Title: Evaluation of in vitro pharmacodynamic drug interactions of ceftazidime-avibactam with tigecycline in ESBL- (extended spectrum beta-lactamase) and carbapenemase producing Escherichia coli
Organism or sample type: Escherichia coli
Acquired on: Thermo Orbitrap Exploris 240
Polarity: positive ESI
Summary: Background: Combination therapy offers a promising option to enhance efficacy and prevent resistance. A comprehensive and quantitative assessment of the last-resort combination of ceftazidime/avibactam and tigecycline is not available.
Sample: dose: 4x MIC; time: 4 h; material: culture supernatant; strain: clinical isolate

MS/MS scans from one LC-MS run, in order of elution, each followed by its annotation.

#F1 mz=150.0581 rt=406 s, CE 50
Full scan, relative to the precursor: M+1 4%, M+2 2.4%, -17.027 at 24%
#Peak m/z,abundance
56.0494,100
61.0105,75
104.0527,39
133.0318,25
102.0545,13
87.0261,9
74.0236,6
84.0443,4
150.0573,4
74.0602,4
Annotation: Level 2: Methionine | C5H11NO2S | [M+H]+ | CSCCC(N)C(=O)O.
Annotated peaks: 150.0573 precursor; 133.0318 C5H9O2S+ (loss of NH3); 104.0527 C4H10NS+ (loss of CH2O2); 102.0545 C4H8NO2+ (loss of CH4S); 87.0261 C4H7S+ (loss of CH5NO2); 84.0443 C4H6NO+ (loss of CH6OS); 74.0602 C3H8NO+ (loss of C2H4OS); 74.0236 C2H4NO2+ (loss of C3H8S); 61.0105 C2H5S+ (loss of C3H7NO2); 56.0494 C3H6N+ (loss of C2H6O2S)

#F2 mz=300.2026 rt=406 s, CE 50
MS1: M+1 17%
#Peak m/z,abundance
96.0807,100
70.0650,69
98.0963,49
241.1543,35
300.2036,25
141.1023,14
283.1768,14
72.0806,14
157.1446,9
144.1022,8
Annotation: Ion C13H26N5O3+, likely [M+H]+ of C13H25N5O3; structure open.
Annotated peaks: 300.2036 precursor; 283.1768 C13H23N4O3+ (loss of NH3); 241.1543 C12H21N2O3+ (loss of CH5N3); 157.1446 C7H17N4+; 144.1022 C7H14NO2+; 141.1023 C7H13N2O+; 98.0963 C6H12N+; 96.0807 C6H10N+; 72.0806 C4H10N+; 70.0650 C4H8N+

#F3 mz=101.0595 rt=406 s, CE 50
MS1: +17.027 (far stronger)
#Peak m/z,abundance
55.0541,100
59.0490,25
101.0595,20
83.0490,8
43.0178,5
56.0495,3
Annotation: Ion C5H9O2+, likely [M+H]+ of C5H8O2; structure open.
Annotated peaks: 101.0595 precursor; 83.0490 C5H7O+ (loss of H2O); 59.0490 C3H7O+ (loss of C2H2O); 55.0541 C4H7+ (loss of CH2O2); 43.0178 C2H3O+ (loss of C3H6O)
Ranked candidates for C5H8O2 [M+H]+: 44% 5-valerolactone, O=C1CCCCO1; 5% Gamma-Valerolactone, CC1CCC(=O)O1; 51% something else

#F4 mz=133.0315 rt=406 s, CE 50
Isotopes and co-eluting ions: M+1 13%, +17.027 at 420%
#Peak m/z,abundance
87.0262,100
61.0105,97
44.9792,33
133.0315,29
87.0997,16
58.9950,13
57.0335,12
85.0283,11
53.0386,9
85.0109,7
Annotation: Ion formula C5H9O2S+; adduct and structure open.
Annotated peaks: 133.0315 precursor; 87.0262 C4H7S+ (loss of CH2O2); 85.0283 C4H5O2+ (loss of CH4S); 85.0109 C4H5S+ (loss of CH4O2); 61.0105 C2H5S+ (loss of C3H4O2); 58.9950 C2H3S+ (loss of C3H6O2); 57.0335 C3H5O+ (loss of C2H4OS); 53.0386 C4H5+ (loss of CH4O2S); 44.9792 CHS+ (loss of C4H8O2)

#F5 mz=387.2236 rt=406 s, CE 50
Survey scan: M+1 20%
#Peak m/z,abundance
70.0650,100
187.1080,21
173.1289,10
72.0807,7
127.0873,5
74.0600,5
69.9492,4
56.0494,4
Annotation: Ion C17H31N4O6+, likely [M+H]+ of C17H30N4O6; structure open.
Annotated peaks: 187.1080 C8H15N2O3+; 173.1289 C8H17N2O2+; 127.0873 C6H11N2O+; 74.0600 C3H8NO+; 72.0807 C4H10N+; 70.0650 C4H8N+
Ranked candidates for C17H30N4O6 [M+H]+: 18% CC(NC(=O)C1CCCN1C(=O)C(NC(=O)C(N)C(C)O)C(C)C)C(=O)O (in silico); 6% CC(C)C(NC(=O)C(N)C(C)O)C(=O)N1CCCC1C(=O)N(C)CC(=O)O; 76% something else

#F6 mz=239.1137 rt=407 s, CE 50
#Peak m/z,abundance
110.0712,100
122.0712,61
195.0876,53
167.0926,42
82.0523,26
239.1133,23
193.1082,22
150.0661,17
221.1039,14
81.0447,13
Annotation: Ion formula C10H15N4O3+; adduct and structure open. Possibly formed in the source.
Annotated peaks: 239.1133 precursor; 221.1039 C10H13N4O2+ (loss of H2O); 195.0876 C8H11N4O2+ (loss of C2H4O); 193.1082 C9H13N4O+ (loss of CH2O2); 167.0926 C7H11N4O+ (loss of C3H4O2); 150.0661 C7H8N3O+ (loss of C3H7NO2); 122.0712 C6H8N3+; 110.0712 C5H8N3+; 81.0447 C4H5N2+

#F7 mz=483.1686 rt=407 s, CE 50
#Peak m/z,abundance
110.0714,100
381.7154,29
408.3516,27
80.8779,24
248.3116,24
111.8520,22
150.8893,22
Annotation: Not annotated.

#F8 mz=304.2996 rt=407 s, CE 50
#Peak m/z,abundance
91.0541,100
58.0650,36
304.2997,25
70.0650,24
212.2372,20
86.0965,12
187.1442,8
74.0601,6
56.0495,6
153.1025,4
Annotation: Benzododecinium, CCCCCCCCCCCC[N+](C)(C)Cc1ccccc1 or a close isomer (C21H38N, [M]+).
Annotated peaks: 304.2997 precursor; 212.2372 C14H30N+ (loss of C7H8); 91.0541 C7H7+; 86.0965 C5H12N+; 70.0650 C4H8N+; 58.0650 C3H8N+; 56.0495 C3H6N+
Ranked candidates for C21H38N [M]+: 93% Benzododecinium, CCCCCCCCCCCC[N+](C)(C)Cc1ccccc1; 7% something else

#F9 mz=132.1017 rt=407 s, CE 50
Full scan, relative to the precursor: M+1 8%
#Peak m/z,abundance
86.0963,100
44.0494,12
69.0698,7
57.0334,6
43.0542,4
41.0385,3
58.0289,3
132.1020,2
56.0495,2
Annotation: Formula C6H13NO2, ion [M+H]+. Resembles Leucine (CC(C)CC(N)C(=O)O) but not peak for peak; possibly an isomer. The spectrum does not separate it from Norleucine (CCCCC(N)C(=O)O).
Annotated peaks: 132.1020 precursor; 86.0963 C5H12N+ (loss of CH2O2); 69.0698 C5H9+ (loss of CH5NO2); 44.0494 C2H6N+ (loss of C4H8O2); 43.0542 C3H7+ (loss of C3H7NO2); 41.0385 C3H5+ (loss of C3H9NO2)

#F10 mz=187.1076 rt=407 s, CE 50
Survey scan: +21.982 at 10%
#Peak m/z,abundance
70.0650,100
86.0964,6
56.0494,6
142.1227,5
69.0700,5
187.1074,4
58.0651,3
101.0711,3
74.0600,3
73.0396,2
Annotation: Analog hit: H-Pro-Val-OH | CC(C)C(NC(=O)C1CCCN1)C(=O)O | [M+H]+ | delta -28.0313 | -C2H4. Ion C8H15N2O3+, neutral C8H14N2O3. The link is tentative. May be an in-source fragment of F5.
Annotated peaks: 187.1074 precursor; 101.0711 C4H9N2O+ (loss of C4H6O2); 86.0964 C5H12N+; 74.0600 C3H8NO+; 70.0650 C4H8N+; 69.0700 C5H9+; 58.0651 C3H8N+; 56.0494 C3H6N+

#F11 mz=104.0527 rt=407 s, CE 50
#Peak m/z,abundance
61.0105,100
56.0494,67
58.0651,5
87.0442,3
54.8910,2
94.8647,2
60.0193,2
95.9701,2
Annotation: Ion formula C4H10NS+; adduct and structure open. Possibly formed in the source.
Annotated peaks: 61.0105 C2H5S+ (loss of C2H5N); 58.0651 C3H8N+ (loss of CH2S); 56.0494 C3H6N+ (loss of CH4S)

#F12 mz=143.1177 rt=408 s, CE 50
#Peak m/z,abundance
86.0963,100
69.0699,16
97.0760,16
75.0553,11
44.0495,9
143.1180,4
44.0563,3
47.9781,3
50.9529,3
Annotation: Ion formula C7H15N2O+; adduct and structure open. Class: Carboxylic acids and derivatives.
Annotated peaks: 143.1180 precursor; 97.0760 C5H9N2+ (loss of C2H6O); 86.0963 C5H12N+ (loss of C2H3NO); 75.0553 C2H7N2O+ (loss of C5H8); 69.0699 C5H9+ (loss of C2H6N2O); 44.0495 C2H6N+ (loss of C5H9NO)

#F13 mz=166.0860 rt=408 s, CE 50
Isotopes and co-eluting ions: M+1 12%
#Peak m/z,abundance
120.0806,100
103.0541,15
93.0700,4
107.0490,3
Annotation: C9H11NO2, seen as [M+H]+. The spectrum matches Phenylalanine, NC(Cc1ccccc1)C(=O)O (MSI level 2).
Annotated peaks: 120.0806 C8H10N+ (loss of CH2O2); 107.0490 C7H7O+ (loss of C2H5NO); 103.0541 C8H7+ (loss of CH5NO2); 93.0700 C7H9+ (loss of C2H3NO2)

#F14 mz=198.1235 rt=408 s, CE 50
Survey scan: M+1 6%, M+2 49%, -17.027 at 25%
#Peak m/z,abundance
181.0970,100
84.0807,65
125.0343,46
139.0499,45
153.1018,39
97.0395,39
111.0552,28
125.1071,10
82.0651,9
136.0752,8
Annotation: Ion formula C9H16N3O2+; adduct and structure open.
Annotated peaks: 181.0970 C9H13N2O2+ (loss of NH3); 153.1018 C8H13N2O+ (loss of CH3NO); 139.0499 C6H7N2O2+ (loss of C3H9N); 136.0752 C8H10NO+ (loss of CH6N2O); 125.1071 C7H13N2+ (loss of C2H3NO2); 125.0343 C5H5N2O2+ (loss of C4H11N); 111.0552 C5H7N2O+ (loss of C4H9NO); 97.0395 C4H5N2O+; 84.0807 C5H10N+; 82.0651 C5H8N+

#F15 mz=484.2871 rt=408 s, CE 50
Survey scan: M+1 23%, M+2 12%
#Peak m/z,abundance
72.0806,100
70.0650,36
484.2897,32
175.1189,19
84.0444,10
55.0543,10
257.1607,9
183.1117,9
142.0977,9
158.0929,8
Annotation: Ion C21H38N7O6+, likely [M+H]+ of C21H37N7O6; structure open.
Annotated peaks: 484.2897 precursor; 257.1607 C11H21N4O3+; 183.1117 C9H15N2O2+; 175.1189 C6H15N4O2+; 158.0929 C6H12N3O2+; 142.0977 C6H12N3O+; 84.0444 C4H6NO+; 72.0806 C4H10N+; 70.0650 C4H8N+; 55.0543 C4H7+
Ranked candidates for C21H37N7O6 [M+H]+: 14% CC(C)C(NC(=O)C1CCC(=O)N1)C(=O)NC(C(=O)NC(CCCNC(=N)N)C(=O)O)C(C)C (in silico); 86% something else

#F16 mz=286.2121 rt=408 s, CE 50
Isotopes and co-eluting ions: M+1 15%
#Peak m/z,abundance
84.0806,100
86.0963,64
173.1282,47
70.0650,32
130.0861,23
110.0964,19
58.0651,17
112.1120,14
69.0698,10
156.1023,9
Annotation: Ion formula probably C14H28N3O3+.
Annotated peaks: 173.1282 C8H17N2O2+; 156.1023 C8H14NO2+; 130.0861 C6H12NO2+; 112.1120 C7H14N+; 110.0964 C7H12N+; 86.0963 C5H12N+; 84.0806 C5H10N+; 70.0650 C4H8N+; 69.0698 C5H9+; 58.0651 C3H8N+

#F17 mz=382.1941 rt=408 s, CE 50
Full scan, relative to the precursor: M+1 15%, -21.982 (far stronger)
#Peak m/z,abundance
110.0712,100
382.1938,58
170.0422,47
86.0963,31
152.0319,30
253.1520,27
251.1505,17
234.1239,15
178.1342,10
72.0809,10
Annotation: Ion C16H29N3NaO6+, likely [M+Na]+ of C16H29N3O6; structure open.
Annotated peaks: 382.1938 precursor; 253.1520 C11H22N2NaO3+; 251.1505 C14H21NO3+•; 234.1239 C14H18O3+•; 178.1342 C10H16N3+; 170.0422 C5H9NNaO4+; 152.0319 C5H7NNaO3+; 110.0712 C5H8N3+; 86.0963 C5H12N+; 72.0809 C4H10N+
Ranked candidates for C16H29N3O6 [M+Na]+: 14% Ile-Val-Glu, CCC(C)C(N)C(=O)NC(C(=O)NC(CCC(=O)O)C(=O)O)C(C)C; 9% Leu-Val-Glu, CC(C)CC(N)C(=O)NC(C(=O)NC(CCC(=O)O)C(=O)O)C(C)C; 77% something else

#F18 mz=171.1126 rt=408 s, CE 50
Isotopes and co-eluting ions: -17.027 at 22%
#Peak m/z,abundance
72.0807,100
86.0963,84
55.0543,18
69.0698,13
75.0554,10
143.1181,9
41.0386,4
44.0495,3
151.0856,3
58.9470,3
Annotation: Ion formula C8H15N2O2+; adduct and structure open.
Annotated peaks: 143.1181 C7H15N2O+ (loss of CO); 86.0963 C5H12N+ (loss of C3H3NO2); 75.0554 C2H7N2O+ (loss of C6H8O); 72.0807 C4H10N+ (loss of C4H5NO2); 69.0698 C5H9+; 55.0543 C4H7+

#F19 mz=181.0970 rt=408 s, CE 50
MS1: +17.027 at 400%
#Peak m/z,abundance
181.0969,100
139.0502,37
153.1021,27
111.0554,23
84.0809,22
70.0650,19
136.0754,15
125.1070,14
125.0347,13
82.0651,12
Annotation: Ion formula C9H13N2O2+; adduct and structure open.
Annotated peaks: 181.0969 precursor; 153.1021 C8H13N2O+ (loss of CO); 139.0502 C6H7N2O2+ (loss of C3H6); 136.0754 C8H10NO+ (loss of CH3NO); 125.1070 C7H13N2+ (loss of C2O2); 125.0347 C5H5N2O2+ (loss of C4H8); 111.0554 C5H7N2O+ (loss of C4H6O); 84.0809 C5H10N+ (loss of C4H3NO2); 82.0651 C5H8N+ (loss of C4H5NO2); 70.0650 C4H8N+

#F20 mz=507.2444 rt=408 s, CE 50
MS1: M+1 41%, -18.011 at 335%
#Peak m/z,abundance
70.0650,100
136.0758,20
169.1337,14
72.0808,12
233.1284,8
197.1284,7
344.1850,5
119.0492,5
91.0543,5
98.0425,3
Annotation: Ion C24H35N4O8+, likely [M+H]+ of C24H34N4O8; structure open. Class: Polypeptides.
Annotated peaks: 344.1850 C20H26NO4+; 233.1284 C13H17N2O2+; 197.1284 C10H17N2O2+; 169.1337 C9H17N2O+; 136.0758 C8H10NO+; 119.0492 C8H7O+; 91.0543 C7H7+; 72.0808 C4H10N+; 70.0650 C4H8N+
Ranked candidates for C24H34N4O8 [M+H]+: 21% CC(C)C(NC(=O)C1CCCN1C(=O)C(N)Cc1ccc(O)cc1)C(=O)NC(CCC(=O)O)C(=O)O (in silico); 79% something else

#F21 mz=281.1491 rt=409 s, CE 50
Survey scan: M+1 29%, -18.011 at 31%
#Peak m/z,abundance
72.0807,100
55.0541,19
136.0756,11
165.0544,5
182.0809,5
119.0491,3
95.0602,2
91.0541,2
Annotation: [M+H]+, C14H20N2O4, CC(C)C(N)C(=O)NC(Cc1ccc(O)cc1)C(=O)O, Val-Tyr [level 2].
Annotated peaks: 182.0809 C9H12NO3+ (*NC(Cc1ccc(O)cc1)C(=O)O); 165.0544 C9H9O3+ (*C(Cc1ccc(O)cc1)C(=O)O); 136.0756 C8H10NO+ tyrosine immonium; 119.0491 C8H7O+; 91.0541 C7H7+ benzyl/tropylium; 72.0807 C4H10N+ valine immonium; 55.0541 C4H7+

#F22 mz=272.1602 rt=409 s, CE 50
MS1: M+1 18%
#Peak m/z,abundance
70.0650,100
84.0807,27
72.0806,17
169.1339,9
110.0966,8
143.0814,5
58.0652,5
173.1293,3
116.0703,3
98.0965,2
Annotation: Ion C12H22N3O4+, likely [M+H]+ of C12H21N3O4; structure open. Class: Carboxylic acids and derivatives.
Annotated peaks: 169.1339 C9H17N2O+; 143.0814 C6H11N2O2+; 110.0966 C7H12N+; 84.0807 C5H10N+; 72.0806 C4H10N+; 70.0650 C4H8N+; 58.0652 C3H8N+
Ranked candidates for C12H21N3O4 [M+H]+: 30% Pro-Val-Gly, CC(C)C(NC(=O)C1CCCN1)C(=O)NCC(=O)O; 4% Pro-Gly-Val, CC(C)C(NC(=O)CNC(=O)C1CCCN1)C(=O)O; 66% something else

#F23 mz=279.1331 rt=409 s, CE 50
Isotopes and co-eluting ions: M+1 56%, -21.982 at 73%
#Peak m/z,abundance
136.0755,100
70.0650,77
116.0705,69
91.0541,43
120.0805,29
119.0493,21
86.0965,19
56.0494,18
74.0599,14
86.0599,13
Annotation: C14H18N2O4, [M+H]+: tyrosyl-proline or an isomer (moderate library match). NC(Cc1ccc(O)cc1)C(=O)N1CCCC1C(=O)O.
Annotated peaks: 136.0755 C8H10NO+; 120.0805 C8H10N+; 119.0493 C8H7O+; 116.0705 C5H10NO2+; 91.0541 C7H7+; 86.0965 C5H12N+; 70.0650 C4H8N+

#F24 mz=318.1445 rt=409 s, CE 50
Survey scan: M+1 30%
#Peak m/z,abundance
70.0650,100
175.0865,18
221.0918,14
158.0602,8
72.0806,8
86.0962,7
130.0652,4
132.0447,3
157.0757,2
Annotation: Ion C16H20N3O4+, likely [M+H]+ of C16H19N3O4; structure open.
Annotated peaks: 221.0918 C11H13N2O3+ (loss of C5H7NO); 175.0865 C10H11N2O+; 158.0602 C10H8NO+; 130.0652 C9H8N+; 86.0962 C5H12N+; 72.0806 C4H10N+; 70.0650 C4H8N+
Ranked candidates for C16H19N3O4 [M+H]+: 20% O=C(O)C(CC1C(=O)Nc2ccccc21)NC(=O)C1CCCN1 (in silico); 80% something else

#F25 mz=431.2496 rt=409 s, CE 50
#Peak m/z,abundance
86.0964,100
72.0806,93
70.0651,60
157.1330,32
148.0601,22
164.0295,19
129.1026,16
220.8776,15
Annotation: Ion C19H35N4O7+, likely [M+H]+ of C19H34N4O7; structure open.
Annotated peaks: 164.0295 C3H6N3O5+; 157.1330 C8H17N2O+; 148.0601 C5H10NO4+; 129.1026 C6H13N2O+; 86.0964 C5H12N+; 72.0806 C4H10N+; 70.0651 C4H8N+

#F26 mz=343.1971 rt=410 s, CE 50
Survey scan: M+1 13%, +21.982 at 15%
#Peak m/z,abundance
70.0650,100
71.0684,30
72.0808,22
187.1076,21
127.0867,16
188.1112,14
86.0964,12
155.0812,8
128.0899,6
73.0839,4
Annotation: Ion C15H27N4O5+, likely [M+H]+ of C15H26N4O5; structure open. Class: Polypeptides.
Annotated peaks: 187.1076 C8H15N2O3+; 155.0812 C7H11N2O2+; 127.0867 C6H11N2O+; 86.0964 C5H12N+; 72.0808 C4H10N+; 70.0650 C4H8N+

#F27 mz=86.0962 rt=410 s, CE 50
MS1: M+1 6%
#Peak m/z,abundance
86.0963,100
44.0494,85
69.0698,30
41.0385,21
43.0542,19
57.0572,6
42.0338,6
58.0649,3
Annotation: Ion formula C5H12N+; adduct and structure open. Possibly formed in the source.
Annotated peaks: 86.0963 precursor; 69.0698 C5H9+ (loss of NH3); 44.0494 C2H6N+ (loss of C3H6); 43.0542 C3H7+ (loss of C2H5N); 42.0338 C2H4N+ (loss of C3H8); 41.0385 C3H5+ (loss of C2H7N)

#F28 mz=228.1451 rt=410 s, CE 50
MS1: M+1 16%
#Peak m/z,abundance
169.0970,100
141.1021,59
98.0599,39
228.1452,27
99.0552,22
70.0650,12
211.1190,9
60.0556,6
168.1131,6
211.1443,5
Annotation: Ion C9H18N5O2+, likely [M+H]+ of C9H17N5O2; structure open. Class: Carboxylic acids and derivatives.
Annotated peaks: 228.1452 precursor; 211.1190 C9H15N4O2+ (loss of NH3); 169.0970 C8H13N2O2+ (loss of CH5N3); 168.1131 C8H14N3O+ (loss of CH4N2O); 141.1021 C7H13N2O+ (loss of C2H5N3O); 99.0552 C4H7N2O+; 98.0599 C5H8NO+; 70.0650 C4H8N+
Ranked candidates for C9H17N5O2 [M+H]+: 15% CC1NC(=O)C(CCCNC(=N)N)NC1=O (in silico); 85% something else

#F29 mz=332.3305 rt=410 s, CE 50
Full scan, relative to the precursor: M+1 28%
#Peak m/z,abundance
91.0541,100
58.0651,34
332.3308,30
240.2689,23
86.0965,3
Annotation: Ion formula C23H42N+; adduct and structure open.
Annotated peaks: 332.3308 precursor; 240.2689 C16H34N+ (loss of C7H8); 91.0541 C7H7+; 58.0651 C3H8N+

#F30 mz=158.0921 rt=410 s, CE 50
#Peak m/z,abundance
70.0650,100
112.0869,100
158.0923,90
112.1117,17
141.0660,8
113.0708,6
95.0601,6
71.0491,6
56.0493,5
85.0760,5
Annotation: Ion C6H12N3O2+, likely [M+H]+ of C6H11N3O2; structure open.
Annotated peaks: 158.0923 precursor; 141.0660 C6H9N2O2+ (loss of NH3); 113.0708 C5H9N2O+ (loss of CH3NO); 112.0869 C5H10N3+ (loss of CH2O2); 95.0601 C5H7N2+ (loss of CH5NO2); 85.0760 C4H9N2+ (loss of C2H3NO2); 71.0491 C4H7O+ (loss of C2H5N3O); 70.0650 C4H8N+ (loss of C2H4N2O2); 56.0493 C3H6N+
Ranked candidates for C6H11N3O2 [M+H]+: 18% 2-amino-5-(cyanoamino)pentanoic acid, N#CNCCCC(N)C(=O)O; 18% NC1=NCCCC(C(=O)O)N1; 4% 2-amino-2-(propyliminomethylimino)acetic acid, CCCN=CN=C(N)C(=O)O; 60% something else

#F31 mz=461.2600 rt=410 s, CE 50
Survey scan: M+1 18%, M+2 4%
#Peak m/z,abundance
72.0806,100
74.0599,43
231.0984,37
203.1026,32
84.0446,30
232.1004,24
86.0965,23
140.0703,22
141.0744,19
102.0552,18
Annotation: Ion C20H37N4O8+, likely [M+H]+ of C20H36N4O8; structure open.
Annotated peaks: 203.1026 C8H15N2O4+; 140.0703 C7H10NO2+; 102.0552 C4H8NO2+; 86.0965 C5H12N+; 84.0446 C4H6NO+; 74.0599 C3H8NO+; 72.0806 C4H10N+
Ranked candidates for C20H36N4O8 [M+H]+: 14% CC(C)CC(NC(=O)C(NC(=O)C(CCC(=O)O)NC(=O)C(N)C(C)O)C(C)C)C(=O)O (in silico); 6% CCC(C)C(NC(=O)C(NC(=O)C(CCC(=O)O)NC(=O)C(N)C(C)O)C(C)C)C(=O)O (in silico); 80% something else

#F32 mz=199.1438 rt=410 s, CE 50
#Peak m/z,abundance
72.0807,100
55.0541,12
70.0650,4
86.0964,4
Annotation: Ion formula C10H19N2O2+; adduct and structure open.
Annotated peaks: 72.0807 C4H10N+; 70.0650 C4H8N+; 55.0541 C4H7+
Ranked candidates for C10H18N2O2 [M+H]+: 22% 3,6-Diisopropylpiperazine-2,5-dione, CC(C)C1NC(=O)C(C(C)C)NC1=O; 14% 3-propan-2-yl-6-propylpiperazine-2,5-dione, CCCC1NC(=O)C(C(C)C)NC1=O; 64% something else

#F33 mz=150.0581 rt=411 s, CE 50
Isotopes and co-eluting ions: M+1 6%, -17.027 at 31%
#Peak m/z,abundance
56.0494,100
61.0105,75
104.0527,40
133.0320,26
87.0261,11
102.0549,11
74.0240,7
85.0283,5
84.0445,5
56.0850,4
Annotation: Neutral formula C5H11NO2S ([M+H]+); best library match Methionine, SMILES CSCCC(N)C(=O)O.
Annotated peaks: 133.0320 C5H9O2S+ (loss of NH3); 104.0527 C4H10NS+ (loss of CH2O2); 102.0549 C4H8NO2+ (loss of CH4S); 87.0261 C4H7S+ (loss of CH5NO2); 85.0283 C4H5O2+ (loss of CH7NS); 84.0445 C4H6NO+ (loss of CH6OS); 74.0240 C2H4NO2+ (loss of C3H8S); 61.0105 C2H5S+ (loss of C3H7NO2); 56.0494 C3H6N+ (loss of C2H6O2S)

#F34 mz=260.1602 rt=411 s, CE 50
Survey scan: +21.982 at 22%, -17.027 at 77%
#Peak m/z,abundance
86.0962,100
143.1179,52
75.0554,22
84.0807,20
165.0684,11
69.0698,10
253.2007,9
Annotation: Ion C11H22N3O4+, likely [M+H]+ of C11H21N3O4; structure open.
Annotated peaks: 143.1179 C7H15N2O+; 86.0962 C5H12N+; 84.0807 C5H10N+; 75.0554 C2H7N2O+; 69.0698 C5H9+
Ranked candidates for C11H21N3O4 [M+H]+: 22% Gly-Ile-Ala, CCC(C)C(NC(=O)CN)C(=O)NC(C)C(=O)O; 6% Gly-Leu-Ala, CC(C)CC(NC(=O)CN)C(=O)NC(C)C(=O)O; 5% Gly-Ala-Ile, CCC(C)C(NC(=O)C(C)NC(=O)CN)C(=O)O; 67% something else

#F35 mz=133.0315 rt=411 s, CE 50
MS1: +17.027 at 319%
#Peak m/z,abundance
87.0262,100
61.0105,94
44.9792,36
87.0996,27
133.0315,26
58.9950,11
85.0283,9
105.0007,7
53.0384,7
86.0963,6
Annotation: Ion formula C5H9O2S+; adduct and structure open.
Annotated peaks: 133.0315 precursor; 105.0007 C3H5O2S+ (loss of C2H4); 87.0262 C4H7S+ (loss of CH2O2); 85.0283 C4H5O2+ (loss of CH4S); 61.0105 C2H5S+ (loss of C3H4O2); 58.9950 C2H3S+ (loss of C3H6O2); 53.0384 C4H5+ (loss of CH4O2S); 44.9792 CHS+ (loss of C4H8O2)

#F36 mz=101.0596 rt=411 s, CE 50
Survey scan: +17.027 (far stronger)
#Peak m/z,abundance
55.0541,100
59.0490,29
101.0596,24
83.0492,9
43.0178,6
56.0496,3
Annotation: Ion C5H9O2+, likely [M+H]+ of C5H8O2; structure open.
Annotated peaks: 101.0596 precursor; 83.0492 C5H7O+ (loss of H2O); 59.0490 C3H7O+ (loss of C2H2O); 55.0541 C4H7+ (loss of CH2O2); 43.0178 C2H3O+ (loss of C3H6O)
Ranked candidates for C5H8O2 [M+H]+: 44% 5-valerolactone, O=C1CCCCO1; 5% Gamma-Valerolactone, CC1CCC(=O)O1; 51% something else

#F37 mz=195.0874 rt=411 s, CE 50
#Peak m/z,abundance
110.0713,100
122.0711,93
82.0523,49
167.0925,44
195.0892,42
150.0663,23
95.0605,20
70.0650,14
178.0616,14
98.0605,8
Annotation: Ion formula C8H11N4O2+; adduct and structure open. Possibly formed in the source.
Annotated peaks: 195.0892 precursor; 178.0616 C8H8N3O2+ (loss of NH3); 167.0925 C7H11N4O+ (loss of CO); 150.0663 C7H8N3O+ (loss of CH3NO); 122.0711 C6H8N3+ (loss of C2H3NO2); 110.0713 C5H8N3+ (loss of C3H3NO2); 98.0605 C5H8NO+ (loss of C3H3N3O); 95.0605 C5H7N2+; 70.0650 C4H8N+

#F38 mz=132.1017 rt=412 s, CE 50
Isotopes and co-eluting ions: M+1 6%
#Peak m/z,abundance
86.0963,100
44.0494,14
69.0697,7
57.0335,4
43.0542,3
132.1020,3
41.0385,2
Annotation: Tentative: Leucine (C6H13NO2, [M+H]+), C(C)(C)CC(N)C(=O)O, or a close isomer. Ambiguous: Norleucine (CCCCC(N)C(=O)O) fits too.
Annotated peaks: 132.1020 precursor; 86.0963 C5H12N+ (loss of CH2O2); 69.0697 C5H9+ (loss of CH5NO2); 44.0494 C2H6N+ (loss of C4H8O2); 43.0542 C3H7+ (loss of C3H7NO2); 41.0385 C3H5+ (loss of C3H9NO2)
